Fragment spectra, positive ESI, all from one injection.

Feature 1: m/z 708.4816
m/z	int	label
519.4414	999	C33H59O4+
309.2420	56	C19H33O3+
285.2418	80
211.2068	82	C14H27O+
135.1174	39
133.1011	30
123.1170	69	C9H15+
121.1013	37
109.1014	169	C8H13+
95.0858	286	C7H11+
93.0701	43	C7H9+
85.1013	55	C6H13+
83.0856	32
81.0702	214	C6H9+
Level 3: PG 30:2 | C36H67O10P | [M+NH4]+. tR 782 s.

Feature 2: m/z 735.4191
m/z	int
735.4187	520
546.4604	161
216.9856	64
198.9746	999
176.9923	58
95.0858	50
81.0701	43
No confident match or formula. tR 784 s.

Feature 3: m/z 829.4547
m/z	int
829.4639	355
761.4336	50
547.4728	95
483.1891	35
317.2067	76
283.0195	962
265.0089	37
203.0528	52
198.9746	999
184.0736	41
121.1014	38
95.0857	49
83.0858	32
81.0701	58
No annotation. tR 785 s.

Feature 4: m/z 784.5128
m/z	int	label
595.4733	999	C39H63O4+
311.2587	836	C19H35O3+
201.1639	60	C15H21+
159.1174	56	C12H15+
147.1167	43	C11H15+
145.1017	84	C11H13+
135.1169	50	C10H15+
131.0857	126	C10H11+
121.1013	67	C9H13+
119.0859	113	C9H11+
117.0699	115	C9H9+
111.1170	85	C8H15+
109.1014	46	C8H13+
107.0861	75	C8H11+
105.0701	88	C8H9+
97.1013	209	C7H13+
95.0857	119	C7H11+
93.0700	122	C7H9+
91.0543	184	C7H7+
83.0858	204	C6H11+
81.0702	123	C6H9+
79.0546	133	C6H7+
Lipid: PG 36:6 (C42H71O10P, [M+NH4]+). tR 785 s.

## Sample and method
Source given for the study: environmental samples
Acquired on: Q Exactive
Method: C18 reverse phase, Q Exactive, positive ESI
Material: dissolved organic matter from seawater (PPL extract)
Extract: solid phase extraction (PPL), methanol
Project: Lab ETNP 2017 and 2018
Tags: DOM, marine metabolomes
Accession: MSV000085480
